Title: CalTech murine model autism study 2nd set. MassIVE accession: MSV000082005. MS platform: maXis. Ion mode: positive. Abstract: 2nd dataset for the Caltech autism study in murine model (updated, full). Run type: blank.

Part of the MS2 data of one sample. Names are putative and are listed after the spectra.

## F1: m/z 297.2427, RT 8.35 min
81.0692:9[C6H9+] 95.0506:10 95.0871:8 109.1020:7[C8H13+] 123.1177:8[C9H15+] 127.1135:7 155.1412:7 169.1557:7 239.1994:7[C15H27O2+] 261.2207:8[C18H29O+] 279.2322:100[C18H31O2+] 280.2365:19 295.2270:9 297.2417:73[C18H33O3+ precursor]
## F2: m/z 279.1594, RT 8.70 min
121.0294:6[C7H5O2+] 149.0240:100[C8H5O3+] 150.0257:5 167.0349:10[C8H7O4+] 205.0849:7[C12H13O3+] 279.1609:5[C16H23O4+ precursor]
## F3: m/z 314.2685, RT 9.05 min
81.0337:14[C5H5O+] 81.0716:14 95.0486:48[C6H7O+] 99.0448:9[C5H7O2+] 127.0733:12 149.0555:17 151.1159:10 221.1896:45[C15H25O+] 261.2192:12 279.2328:100[C18H31O2+] 280.2111:12 280.2365:18 297.2436:56[C18H33O3+] 298.2473:20
## F4: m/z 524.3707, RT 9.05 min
86.0500:5 91.8600:5 104.1071:20[C5H14NO+] 105.1113:5 125.0016:7 184.0730:78[C5H15NO4P+] 263.0764:6 341.3064:10[C21H41O3+] 357.2657:14 358.2537:6 366.2670:9 367.2729:11 506.3610:5[C26H53NO6P+] 524.3716:100[C26H55NO7P+ precursor]
## F5: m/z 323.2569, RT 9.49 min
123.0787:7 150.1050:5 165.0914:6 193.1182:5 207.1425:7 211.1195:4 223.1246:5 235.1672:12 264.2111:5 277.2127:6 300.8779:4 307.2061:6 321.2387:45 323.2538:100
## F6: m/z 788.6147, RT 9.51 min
184.0728:100[C5H15NO4P+] 185.0839:4 606.5542:5 788.6140:26[C44H87NO8P+ precursor]
## F7: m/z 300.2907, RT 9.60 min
81.0709:18[C6H9+] 85.0647:5[C5H9O+] 95.0861:6[C7H11+] 115.0781:6 147.1185:5 175.0354:6 219.2157:5 239.2386:5[C16H31O+] 247.2403:6 265.2560:9 281.2483:6 282.2511:5 283.2630:100[C18H35O2+] 284.2692:13
## F8: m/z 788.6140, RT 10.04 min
184.0741:100[C5H15NO4P+] 785.5994:6 786.5964:7 788.6155:32[C44H87NO8P+ precursor]
## F9: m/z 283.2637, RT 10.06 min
83.0846:14[C6H11+] 85.0293:13[C4H5O2+] 95.0865:27[C7H11+] 97.0671:13 109.1033:18 121.1002:16[C9H13+] 135.1147:12 183.1747:16[C12H23O+] 225.2200:17[C15H29O+] 247.2417:33[C18H31+] 265.2527:45[C18H33O+] 266.2565:17 281.2481:20 283.2631:100[C18H35O2+ precursor]
## F10: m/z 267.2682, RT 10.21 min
81.0698:24[C6H9+] 83.0856:24[C6H11+] 95.0854:32[C7H11+] 97.1013:21[C7H13+] 109.1008:22[C8H13+] 111.1170:10[C8H15+] 123.1163:15[C9H15+] 137.1319:9[C10H17+] 171.1756:5[C11H23O+] 212.1456:10 221.1504:29 233.1606:6 249.2570:28[C18H33+] 267.2683:100[C18H35O+ precursor]
## F11: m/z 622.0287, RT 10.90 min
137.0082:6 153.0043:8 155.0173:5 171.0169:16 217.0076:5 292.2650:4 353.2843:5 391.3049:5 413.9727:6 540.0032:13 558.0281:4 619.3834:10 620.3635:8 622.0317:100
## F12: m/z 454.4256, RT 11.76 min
121.1018:11[C9H13+] 138.1288:28[C9H16N+] 166.1234:11[C10H16NO+] 171.0139:24 184.1345:49[C10H18NO2+] 187.0361:7 268.3053:20 270.3162:49[C18H40N+] 408.4326:6 413.2610:33 414.2768:21 436.4159:63[C28H54NO2+] 437.4164:18 454.4244:100[C28H56NO3+ precursor]
## F13: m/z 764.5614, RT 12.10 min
108.0855:9 117.0912:83[C6H13O2+] 175.1342:88[C9H19O3+] 176.1370:9 184.0733:100[C5H15NO4P+] 204.1537:27 233.1746:73[C12H25O4+] 262.1974:19 291.2166:22 292.2175:10 349.2586:16 577.5179:18[C37H69O4+] 761.5930:16 762.5942:42

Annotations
F1 (297.2427): Composition C18H33O3+; not identified further.
F2 (279.1594): C16H23O4+; most likely C16H22O4 as [M+H]+. No structure assigned. Likely class: Benzene and substituted derivatives.
F3 (314.2685): Composition C18H36NO3+; not identified further.
F4 (524.3707): lysophosphatidylcholine; LPC 18:0; C26H54NO7P; [M+H]+.
F5 (323.2569): No annotation.
F6 (788.6147): Lipid: PC 36:1 (C44H86NO8P, [M+H]+). Only the total of carbons and double bonds is known.
F7 (300.2907): Composition C18H38NO2+; not identified further.
F8 (788.6140): phosphatidylcholine; PC 36:1; C44H86NO8P; [M+H]+.
F9 (283.2637): Composition C18H35O2+; not identified further.
F10 (267.2682): Composition C18H35O+; not identified further.
F11 (622.0287): Unassigned.
F12 (454.4256): Composition C28H56NO3+; not identified further.
F13 (764.5614): Level 3: PC O-36:6 | C44H78NO7P | [M+H]+. Only the total of carbons and double bonds is known.
